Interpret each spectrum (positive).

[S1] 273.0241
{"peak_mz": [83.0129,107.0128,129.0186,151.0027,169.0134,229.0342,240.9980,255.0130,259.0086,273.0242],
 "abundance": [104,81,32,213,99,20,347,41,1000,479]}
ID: Best ion formula, uncertain: C10H9O9+. This ion alone may not settle the call. Estimated probability 0.70. Retention time: 1.2 min.

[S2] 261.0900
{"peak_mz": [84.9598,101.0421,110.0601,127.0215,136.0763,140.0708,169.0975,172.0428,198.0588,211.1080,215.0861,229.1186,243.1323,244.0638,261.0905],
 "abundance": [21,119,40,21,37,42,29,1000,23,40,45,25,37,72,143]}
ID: C10H17N2O4S+; most likely C10H16N2O4S as [M+H]+. No structure assigned. Estimated probability 0.90. Retention time: 1.4 min.

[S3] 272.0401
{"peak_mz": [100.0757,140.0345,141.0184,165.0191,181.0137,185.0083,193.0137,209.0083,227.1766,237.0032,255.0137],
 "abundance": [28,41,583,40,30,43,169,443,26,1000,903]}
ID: Composition C10H10NO8+; not identified further. Estimated probability 1.00. Retention time: 1.5 min.

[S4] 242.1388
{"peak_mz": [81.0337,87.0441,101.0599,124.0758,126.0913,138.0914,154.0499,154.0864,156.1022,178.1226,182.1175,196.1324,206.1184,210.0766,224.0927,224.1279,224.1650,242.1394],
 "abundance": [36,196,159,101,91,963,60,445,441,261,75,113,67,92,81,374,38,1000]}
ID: C12H20NO4+; most likely C12H19NO4 as [M+H]+. No structure assigned. Estimated probability 0.88. Retention time: 1.8 min.

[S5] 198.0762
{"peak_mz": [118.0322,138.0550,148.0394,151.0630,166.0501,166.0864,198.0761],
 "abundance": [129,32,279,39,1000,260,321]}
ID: Composition C9H12NO4+; not identified further. Estimated probability 1.00. Retention time: 1.9 min.

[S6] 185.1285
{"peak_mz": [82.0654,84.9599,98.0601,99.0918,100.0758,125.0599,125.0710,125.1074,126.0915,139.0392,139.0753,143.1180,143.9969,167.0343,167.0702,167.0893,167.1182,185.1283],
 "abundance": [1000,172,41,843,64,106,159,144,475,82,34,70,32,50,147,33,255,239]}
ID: Composition C9H17N2O2+; not identified further. Estimated probability 0.98. Retention time: 1.9 min.

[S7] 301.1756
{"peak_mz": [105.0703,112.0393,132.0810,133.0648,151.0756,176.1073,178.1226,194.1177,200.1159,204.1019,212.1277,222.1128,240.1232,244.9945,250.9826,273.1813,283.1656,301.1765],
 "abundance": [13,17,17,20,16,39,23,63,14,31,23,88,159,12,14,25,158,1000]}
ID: Composition C14H25N2O5+; not identified further. Estimated probability 0.94. Retention time: 2.0 min.

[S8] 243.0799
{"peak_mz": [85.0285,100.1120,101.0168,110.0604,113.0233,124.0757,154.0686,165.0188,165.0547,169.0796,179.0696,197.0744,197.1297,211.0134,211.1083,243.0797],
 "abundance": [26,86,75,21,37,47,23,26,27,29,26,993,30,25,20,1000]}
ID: C10H15N2O3S+; most likely C10H14N2O3S as [M+H]+. No structure assigned. Estimated probability 0.84. Retention time: 2.2 min.
Candidates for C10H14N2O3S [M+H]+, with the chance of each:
- alpha-Dehydrobiotin, O=C(O)C=CCCC1SCC2NC(=O)NC21 (0.13)
- other (0.87)

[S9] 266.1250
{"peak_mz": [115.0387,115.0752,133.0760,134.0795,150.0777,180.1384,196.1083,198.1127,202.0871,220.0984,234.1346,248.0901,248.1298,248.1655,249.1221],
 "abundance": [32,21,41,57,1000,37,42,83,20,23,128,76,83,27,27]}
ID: C11H16N5O3+; most likely C11H15N5O3 as [M+H]+. No structure assigned. Estimated probability 0.93. Retention time: 2.4 min.

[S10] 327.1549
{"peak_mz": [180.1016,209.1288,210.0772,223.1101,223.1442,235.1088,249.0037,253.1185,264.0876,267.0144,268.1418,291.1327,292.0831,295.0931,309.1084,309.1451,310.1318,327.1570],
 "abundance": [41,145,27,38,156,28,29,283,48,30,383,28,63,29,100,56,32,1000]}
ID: Best ion formula, uncertain: C15H23N2O6+. Estimated probability 0.52. Retention time: 2.4 min.

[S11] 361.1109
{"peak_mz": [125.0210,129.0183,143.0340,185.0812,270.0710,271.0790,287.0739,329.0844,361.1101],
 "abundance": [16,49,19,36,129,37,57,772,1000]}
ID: C13H22NaO10+; most likely C13H22O10 as [M+Na]+. No structure assigned. This ion alone may not settle the call. Estimated probability 0.92. Retention time: 2.4 min.

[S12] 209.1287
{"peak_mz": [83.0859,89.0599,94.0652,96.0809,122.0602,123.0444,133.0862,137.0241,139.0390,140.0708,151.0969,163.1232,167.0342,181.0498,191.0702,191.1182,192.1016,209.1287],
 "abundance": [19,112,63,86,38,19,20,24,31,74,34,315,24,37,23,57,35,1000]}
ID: Composition C11H17N2O2+; not identified further. Estimated probability 0.99. Retention time: 2.4 min.

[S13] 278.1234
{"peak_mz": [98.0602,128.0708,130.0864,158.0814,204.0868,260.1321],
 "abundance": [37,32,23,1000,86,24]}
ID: C11H20NO7+; most likely C11H19NO7 as [M+H]+. No structure assigned. Class: Carboxylic acids and derivatives. Estimated probability 0.97. Retention time: 2.5 min.

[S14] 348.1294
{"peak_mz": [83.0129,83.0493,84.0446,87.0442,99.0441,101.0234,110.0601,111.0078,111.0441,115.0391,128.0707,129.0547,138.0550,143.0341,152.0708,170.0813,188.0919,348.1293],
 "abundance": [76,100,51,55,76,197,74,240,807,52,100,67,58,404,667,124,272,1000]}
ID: Best ion formula, uncertain: C14H22NO9+. Estimated probability 0.89. Retention time: 2.5 min.

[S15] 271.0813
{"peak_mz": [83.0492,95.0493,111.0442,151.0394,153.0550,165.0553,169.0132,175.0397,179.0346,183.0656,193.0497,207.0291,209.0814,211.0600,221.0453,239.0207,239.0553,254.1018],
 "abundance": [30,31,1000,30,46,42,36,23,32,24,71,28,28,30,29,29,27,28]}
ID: C12H15O7+; most likely C12H14O7 as [M+H]+. No structure assigned. Estimated probability 0.85. Retention time: 2.5 min.

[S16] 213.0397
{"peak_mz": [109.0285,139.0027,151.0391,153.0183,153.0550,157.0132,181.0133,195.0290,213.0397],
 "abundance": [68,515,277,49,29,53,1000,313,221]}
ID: Composition C9H9O6+; not identified further. Estimated probability 1.00. Retention time: 2.6 min.

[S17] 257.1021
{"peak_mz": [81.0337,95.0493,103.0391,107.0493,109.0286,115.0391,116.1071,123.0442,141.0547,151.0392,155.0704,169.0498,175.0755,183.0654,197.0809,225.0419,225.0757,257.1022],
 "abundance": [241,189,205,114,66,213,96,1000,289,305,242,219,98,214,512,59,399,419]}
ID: Composition C12H17O6+; not identified further. Estimated probability 0.99. Retention time: 2.8 min.

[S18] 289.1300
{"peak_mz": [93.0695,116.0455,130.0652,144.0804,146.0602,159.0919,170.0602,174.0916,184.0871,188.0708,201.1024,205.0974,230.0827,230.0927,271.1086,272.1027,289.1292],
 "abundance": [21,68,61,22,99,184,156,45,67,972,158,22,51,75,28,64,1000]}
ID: C14H17N4O3+; most likely C14H16N4O3 as [M+H]+. No structure assigned. Estimated probability 0.95. Retention time: 2.8 min.

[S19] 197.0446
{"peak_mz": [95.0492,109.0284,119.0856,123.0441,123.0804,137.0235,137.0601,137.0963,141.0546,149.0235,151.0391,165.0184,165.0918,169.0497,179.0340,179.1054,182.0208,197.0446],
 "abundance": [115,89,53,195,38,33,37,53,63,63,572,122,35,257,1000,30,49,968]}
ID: C9H9O5+; most likely C9H8O5 as [M+H]+. No structure assigned. Estimated probability 0.72. Retention time: 3.0 min.

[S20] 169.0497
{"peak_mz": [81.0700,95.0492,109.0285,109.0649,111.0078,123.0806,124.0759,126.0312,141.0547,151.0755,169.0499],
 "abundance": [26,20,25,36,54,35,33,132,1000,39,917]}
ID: Composition C8H9O4+; not identified further. Class: Organooxygen compounds. Estimated probability 1.00. Retention time: 3.0 min.

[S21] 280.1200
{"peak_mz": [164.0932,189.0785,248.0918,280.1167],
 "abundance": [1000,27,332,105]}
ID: Not annotated. Retention time: 3.0 min.

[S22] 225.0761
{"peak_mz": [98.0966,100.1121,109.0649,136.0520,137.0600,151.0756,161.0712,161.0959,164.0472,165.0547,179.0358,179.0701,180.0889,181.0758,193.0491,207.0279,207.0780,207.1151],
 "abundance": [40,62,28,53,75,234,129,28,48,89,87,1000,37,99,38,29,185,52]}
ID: C11H13O5+; most likely C11H12O5 as [M+H]+. No structure assigned. Estimated probability 0.96. Retention time: 3.1 min.

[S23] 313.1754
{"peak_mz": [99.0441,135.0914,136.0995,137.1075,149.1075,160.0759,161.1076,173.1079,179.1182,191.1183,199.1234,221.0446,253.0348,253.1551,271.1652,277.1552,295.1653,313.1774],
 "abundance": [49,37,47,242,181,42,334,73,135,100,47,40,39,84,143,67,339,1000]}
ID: Best ion formula, uncertain: C15H25N2O5+. This ion alone may not settle the call. Estimated probability 0.82. Retention time: 3.1 min.

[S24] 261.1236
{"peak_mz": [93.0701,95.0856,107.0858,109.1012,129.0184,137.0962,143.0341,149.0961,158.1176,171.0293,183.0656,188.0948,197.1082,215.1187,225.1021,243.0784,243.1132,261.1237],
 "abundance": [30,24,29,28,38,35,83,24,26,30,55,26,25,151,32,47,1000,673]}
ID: Composition C14H17N2O3+; not identified further. Estimated probability 1.00. Retention time: 3.1 min.

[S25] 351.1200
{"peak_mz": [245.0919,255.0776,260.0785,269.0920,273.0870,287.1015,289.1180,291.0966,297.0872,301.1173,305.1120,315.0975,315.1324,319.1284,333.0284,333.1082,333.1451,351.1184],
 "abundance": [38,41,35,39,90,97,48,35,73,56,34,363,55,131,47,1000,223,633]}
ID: Composition C16H19N2O7+; not identified further. Estimated probability 0.90. Retention time: 3.2 min.

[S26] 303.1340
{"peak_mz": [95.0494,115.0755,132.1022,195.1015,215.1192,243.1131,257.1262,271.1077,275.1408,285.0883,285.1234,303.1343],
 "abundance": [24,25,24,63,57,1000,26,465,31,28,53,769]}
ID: Composition C16H19N2O4+; not identified further. Estimated probability 0.99. Retention time: 3.2 min.

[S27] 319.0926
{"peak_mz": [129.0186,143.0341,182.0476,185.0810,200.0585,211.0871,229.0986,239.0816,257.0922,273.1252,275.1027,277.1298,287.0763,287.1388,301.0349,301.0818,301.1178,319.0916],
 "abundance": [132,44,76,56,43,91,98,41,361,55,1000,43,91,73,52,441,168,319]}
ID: C15H15N2O6+; most likely C15H14N2O6 as [M+H]+. No structure assigned. Estimated probability 0.81. Retention time: 3.2 min.
Candidates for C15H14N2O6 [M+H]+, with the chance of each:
- CC(=O)c1c(O)oc(=O)c(C(C)=Nc2ccc(O)c(N)c2)c1O (0.37)
- other (0.63)

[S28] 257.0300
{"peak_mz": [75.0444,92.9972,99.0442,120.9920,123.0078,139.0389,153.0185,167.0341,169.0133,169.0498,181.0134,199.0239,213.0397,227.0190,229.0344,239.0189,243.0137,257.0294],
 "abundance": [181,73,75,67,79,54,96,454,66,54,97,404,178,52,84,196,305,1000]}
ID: Composition C10H9O8+; not identified further. Estimated probability 0.99. Retention time: 3.3 min.

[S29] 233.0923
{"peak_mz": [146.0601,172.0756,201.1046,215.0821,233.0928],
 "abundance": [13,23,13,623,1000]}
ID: C12H13N2O3+; most likely C12H12N2O3 as [M+H]+. No structure assigned. Estimated probability 0.84. Retention time: 3.3 min.
Candidates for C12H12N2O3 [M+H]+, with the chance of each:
- nalidixic acid, CCn1cc(C(=O)O)c(=O)c2ccc(C)nc21 (0.25)
- COc1ccc2nc3n(c(=O)c2c1)CCC3O (0.07)
- other (0.68)

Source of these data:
Source given for the study: environmental samples
MS platform: Q Exactive
Study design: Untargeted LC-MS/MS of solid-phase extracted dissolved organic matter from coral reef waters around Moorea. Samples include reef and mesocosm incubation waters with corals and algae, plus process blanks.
Extract: solid-phase extraction (PPL)
Material: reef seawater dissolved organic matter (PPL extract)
Setting: coral reef, Moorea
Dataset: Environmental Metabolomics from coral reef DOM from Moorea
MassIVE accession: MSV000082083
